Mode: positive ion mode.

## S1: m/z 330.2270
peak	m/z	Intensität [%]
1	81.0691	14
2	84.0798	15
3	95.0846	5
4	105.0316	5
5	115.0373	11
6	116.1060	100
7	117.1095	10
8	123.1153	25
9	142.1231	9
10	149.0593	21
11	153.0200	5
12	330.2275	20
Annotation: C17H32NO5+; most likely C17H31NO5 as [M+H]+. No structure assigned. Likely class: Fatty Acyls. Confidence 0.93. RT 180 s.
Assigned peaks: 81.0691 C6H9+; 84.0798 C5H10N+; 95.0846 C7H11+; 105.0316 C7H5O+; 115.0373 C5H7O3+; 116.1060 C6H14NO+; 123.1153 C9H15+; 142.1231 C8H16NO+; 149.0593 C9H9O2+; 330.2275 C17H32NO5+ (precursor)
Candidates for C17H31NO5 [M+H]+, with the chance of each: COCCN1C(C)(C)CC(OC(=O)CCCC(=O)O)CC1(C)C (in silico), p=9%; COCCN1C(C)(C)CC(OC(=O)CCC(=O)OC)CC1(C)C (in silico), p=6%; other, p=85%

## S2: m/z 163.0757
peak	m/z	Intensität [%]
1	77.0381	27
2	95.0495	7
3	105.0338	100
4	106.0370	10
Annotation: Ion formula C10H11O2+; adduct and structure open. Confidence 1.00. RT 375 s.
Assigned peaks: 77.0381 C6H5+; 95.0495 C6H7O+; 105.0338 C7H5O+
Candidates, with the chance of each: Allyl benzoate, C=CCOC(=O)c1ccccc1 as [M+H]+, p=10%; Benzoylacetone, CC(=O)CC(=O)c1ccccc1 as [M+H]+, p=10%; 3-hydroxypropyl benzoate, O=C(OCCCO)c1ccccc1 as [M+H-H2O]+, p=6%; other, p=74%

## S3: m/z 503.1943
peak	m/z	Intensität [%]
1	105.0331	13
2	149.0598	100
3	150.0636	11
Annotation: Ion formula C26H31O10+; adduct and structure open. Likely class: Benzene and substituted derivatives. Confidence 0.99. RT 351 s.
Assigned peaks: 105.0331 C7H5O+; 149.0598 C9H9O2+

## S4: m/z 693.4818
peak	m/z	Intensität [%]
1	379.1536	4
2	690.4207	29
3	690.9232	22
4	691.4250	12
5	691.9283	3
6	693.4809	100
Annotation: No confident match or formula. RT 399 s.

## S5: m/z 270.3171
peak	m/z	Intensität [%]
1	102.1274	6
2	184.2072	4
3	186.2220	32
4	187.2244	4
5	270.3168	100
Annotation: Ion formula C18H40N+; adduct and structure open. Likely class: Organonitrogen compounds. Confidence 1.00. RT 349 s.
Assigned peaks: 102.1274 C6H16N+; 186.2220 C12H28N+; 270.3168 C18H40N+ (precursor)

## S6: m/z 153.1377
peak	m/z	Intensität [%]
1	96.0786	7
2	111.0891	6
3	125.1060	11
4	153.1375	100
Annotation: Ion formula C9H17N2+; adduct and structure open. Likely class: Azepanes. Confidence 0.99. RT 685 s.
Assigned peaks: 96.0786 C6H10N+; 111.0891 C6H11N2+; 125.1060 C7H13N2+; 153.1375 C9H17N2+ (precursor)

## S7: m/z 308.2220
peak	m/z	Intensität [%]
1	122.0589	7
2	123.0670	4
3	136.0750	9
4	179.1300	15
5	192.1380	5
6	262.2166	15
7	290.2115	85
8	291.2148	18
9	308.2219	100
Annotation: C18H30NO3+; most likely C18H29NO3 as [M+H]+. No structure assigned. Likely class: Pyridines and derivatives. Confidence 1.00. RT 246 s.
Assigned peaks: 122.0589 C7H8NO+; 136.0750 C8H10NO+; 192.1380 C12H18NO+; 262.2166 C17H28NO+; 290.2115 C18H28NO2+; 308.2219 C18H30NO3+ (precursor)

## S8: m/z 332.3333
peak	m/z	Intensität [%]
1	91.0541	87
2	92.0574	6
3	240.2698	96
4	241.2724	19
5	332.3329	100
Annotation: Benzyl-dimethyl-tetradecylammonium, CCCCCCCCCCCCCC[N+](C)(C)Cc1ccccc1 or a close isomer (C23H42N, [M]+). Likely class: Benzene and substituted derivatives. Confidence 0.97. RT 403 s.
Assigned peaks: 91.0541 C7H7+; 240.2698 C16H34N+; 332.3329 C23H42N+ (precursor)
Candidates for C23H42N [M]+, with the chance of each: Benzyl-dimethyl-tetradecylammonium, CCCCCCCCCCCCCC[N+](C)(C)Cc1ccccc1, p=97%; other, p=3%

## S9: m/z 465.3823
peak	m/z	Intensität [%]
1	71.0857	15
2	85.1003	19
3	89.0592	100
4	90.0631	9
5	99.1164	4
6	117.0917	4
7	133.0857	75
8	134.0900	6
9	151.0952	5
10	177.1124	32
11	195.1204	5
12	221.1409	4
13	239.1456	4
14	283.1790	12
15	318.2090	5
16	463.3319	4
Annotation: C25H53O7+; most likely C25H52O7 as [M+H]+. No structure assigned. Likely class: Organooxygen compounds. Confidence 0.97. RT 417 s.
Assigned peaks: 71.0857 C5H11+; 85.1003 C6H13+; 99.1164 C7H15+; 117.0917 C6H13O2+; 151.0952 C6H15O4+; 195.1204 C8H19O5+; 239.1456 C10H23O6+
Candidates for C25H52O7 [M+H]+, with the chance of each: CCCCCCCCCCCCCOCCOCCOCCOCCOCCOCCO, p=30%; CC(C)CCCCCCCCCCOCCOCCOCCOCCOCCOCCO, p=5%; other, p=65%

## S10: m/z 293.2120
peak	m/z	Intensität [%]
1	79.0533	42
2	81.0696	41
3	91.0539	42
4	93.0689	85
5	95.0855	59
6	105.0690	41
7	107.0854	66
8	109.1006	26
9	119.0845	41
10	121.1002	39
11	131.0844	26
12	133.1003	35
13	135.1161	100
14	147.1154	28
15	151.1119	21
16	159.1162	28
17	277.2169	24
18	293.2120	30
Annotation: Ion formula C18H29O3+; adduct and structure open. Likely class: Fatty Acyls. Confidence 1.00. RT 285 s.
Assigned peaks: 79.0533 C6H7+; 81.0696 C6H9+; 91.0539 C7H7+; 93.0689 C7H9+; 95.0855 C7H11+; 105.0690 C8H9+; 107.0854 C8H11+; 109.1006 C8H13+; 119.0845 C9H11+; 121.1002 C9H13+; 131.0844 C10H11+; 133.1003 C10H13+; 135.1161 C10H15+; 147.1154 C11H15+; 151.1119 C10H15O+; 159.1162 C12H15+; 293.2120 C18H29O3+ (precursor)

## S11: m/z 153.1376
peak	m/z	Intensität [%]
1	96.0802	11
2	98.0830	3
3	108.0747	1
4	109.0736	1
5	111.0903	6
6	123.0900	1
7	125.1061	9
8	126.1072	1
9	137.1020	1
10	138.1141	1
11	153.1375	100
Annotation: Ion formula C9H17N2+; adduct and structure open. Likely class: Azepanes. Confidence 1.00. RT 730 s.
Assigned peaks: 96.0802 C6H10N+; 109.0736 C6H9N2+; 111.0903 C6H11N2+; 123.0900 C7H11N2+; 125.1061 C7H13N2+; 153.1375 C9H17N2+ (precursor)

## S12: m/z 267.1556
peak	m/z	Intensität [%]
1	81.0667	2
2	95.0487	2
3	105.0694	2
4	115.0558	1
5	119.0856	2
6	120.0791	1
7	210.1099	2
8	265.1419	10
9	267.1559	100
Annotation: No confident match or formula. RT 196 s.

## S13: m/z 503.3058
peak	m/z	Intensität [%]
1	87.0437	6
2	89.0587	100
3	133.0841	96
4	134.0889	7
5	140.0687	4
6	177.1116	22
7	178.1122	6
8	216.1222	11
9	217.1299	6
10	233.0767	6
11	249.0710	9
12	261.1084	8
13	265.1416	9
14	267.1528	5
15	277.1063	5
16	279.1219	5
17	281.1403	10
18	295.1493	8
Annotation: Tentative: undecaethylene glycol (C22H46O12, [M+H]+), OCCOCCOCCOCCOCCOCCOCCOCCOCCOCCOCCO, or a close isomer. (Organic oxygen compounds / Organooxygen compounds). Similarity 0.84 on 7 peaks. RT 194 s.
Assigned peaks: 87.0437 C4H7O2+; 89.0587 C4H9O2+; 133.0841 C6H13O3+; 177.1116 C8H17O4+

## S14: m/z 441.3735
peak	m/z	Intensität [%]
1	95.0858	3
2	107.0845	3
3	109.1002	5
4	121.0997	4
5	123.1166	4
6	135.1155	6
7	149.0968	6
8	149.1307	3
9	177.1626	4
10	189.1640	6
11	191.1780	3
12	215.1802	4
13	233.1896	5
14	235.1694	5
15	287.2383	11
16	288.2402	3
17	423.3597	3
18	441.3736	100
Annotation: Formula C30H48O2, ion [M+H]+. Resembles 11-oxo-alpha-amyrin (CC1CCC2(C)CCC3(C)C(=CC(=O)C4C5(C)CCC(O)C(C)(C)C5CCC43C)C2C1C) but not peak for peak; possibly an isomer. (Lipids and lipid-like molecules / Prenol lipids). RT 514 s.
Assigned peaks: 95.0858 C7H11+; 107.0845 C8H11+; 109.1002 C8H13+; 121.0997 C9H13+; 123.1166 C9H15+; 135.1155 C10H15+; 149.0968 C10H13O+; 149.1307 C11H17+; 177.1626 C13H21+; 189.1640 C14H21+; 191.1780 C14H23+; 215.1802 C16H23+; 233.1896 C16H25O+; 235.1694 C15H23O2+; 287.2383 C20H31O+; 423.3597 C30H47O+; 441.3736 C30H49O2+ (precursor)

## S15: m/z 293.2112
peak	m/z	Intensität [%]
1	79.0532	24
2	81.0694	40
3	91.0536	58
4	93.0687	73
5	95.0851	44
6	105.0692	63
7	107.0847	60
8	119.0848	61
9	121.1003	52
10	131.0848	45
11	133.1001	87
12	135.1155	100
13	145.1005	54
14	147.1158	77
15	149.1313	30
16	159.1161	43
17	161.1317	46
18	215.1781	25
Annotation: C18H29O3+; most likely C18H28O3 as [M+H]+. No structure assigned. Likely class: Lactones. Confidence 0.83. RT 248 s.
Assigned peaks: 79.0532 C6H7+; 81.0694 C6H9+; 91.0536 C7H7+; 93.0687 C7H9+; 95.0851 C7H11+; 105.0692 C8H9+; 107.0847 C8H11+; 119.0848 C9H11+; 121.1003 C9H13+; 131.0848 C10H11+; 133.1001 C10H13+; 135.1155 C10H15+; 145.1005 C11H13+; 147.1158 C11H15+; 149.1313 C11H17+; 159.1161 C12H15+; 161.1317 C12H17+; 215.1781 C16H23+
Candidates for C18H28O3 [M+H]+, with the chance of each: CC1C=CC2CCCCC2C1CCC1CC(O)CC(=O)O1, p=23%; other, p=77%

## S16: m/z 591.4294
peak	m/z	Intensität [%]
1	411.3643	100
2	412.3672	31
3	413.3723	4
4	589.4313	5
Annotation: C35H59O7+; most likely C35H58O7 as [M+H]+. No structure assigned. Confidence 0.95. RT 452 s.
Assigned peaks: 411.3643 C29H47O+
Candidates for C35H58O7 [M+H]+, with the chance of each: CCC(CCC(C)C1CCC2C3C(=O)C=C4CC(OC5OC(CO)C(O)C(O)C5O)CCC4(C)C3CCC12C)C(C)C, p=47%; other, p=53%

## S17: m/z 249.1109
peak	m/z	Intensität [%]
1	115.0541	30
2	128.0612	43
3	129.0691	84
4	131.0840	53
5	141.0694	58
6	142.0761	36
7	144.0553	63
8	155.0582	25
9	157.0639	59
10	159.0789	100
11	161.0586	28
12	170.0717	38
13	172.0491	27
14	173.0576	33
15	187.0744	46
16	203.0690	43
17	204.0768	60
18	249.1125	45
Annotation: Ion formula C14H17O4+; adduct and structure open. Confidence 1.00. RT 201 s.
Assigned peaks: 115.0541 C9H7+; 129.0691 C10H9+; 131.0840 C10H11+; 141.0694 C11H9+; 157.0639 C11H9O+; 159.0789 C11H11O+; 161.0586 C10H9O2+; 173.0576 C11H9O2+; 187.0744 C12H11O2+; 203.0690 C12H11O3+; 249.1125 C14H17O4+ (precursor)

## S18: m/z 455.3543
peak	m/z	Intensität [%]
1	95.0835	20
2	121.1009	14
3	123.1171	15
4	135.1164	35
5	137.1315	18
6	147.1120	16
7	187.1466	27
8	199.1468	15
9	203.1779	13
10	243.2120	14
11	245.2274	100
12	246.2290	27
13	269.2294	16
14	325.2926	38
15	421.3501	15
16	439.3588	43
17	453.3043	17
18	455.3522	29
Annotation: Ion formula C30H47O3+; adduct and structure open. Confidence 0.94. RT 449 s.
Assigned peaks: 95.0835 C7H11+; 121.1009 C9H13+; 123.1171 C9H15+; 135.1164 C10H15+; 137.1315 C10H17+; 187.1466 C14H19+; 199.1468 C15H19+; 203.1779 C15H23+; 243.2120 C18H27+; 245.2274 C18H29+; 455.3522 C30H47O3+ (precursor)

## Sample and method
Sample origin: Homo sapiens
MS platform: maXis
Sample: clinical group: pregnant; material: rectal swab; treatment: before probiotic supplement; method: C18 RP-UHPLC, positive, Bruker maXis Impact
Dataset: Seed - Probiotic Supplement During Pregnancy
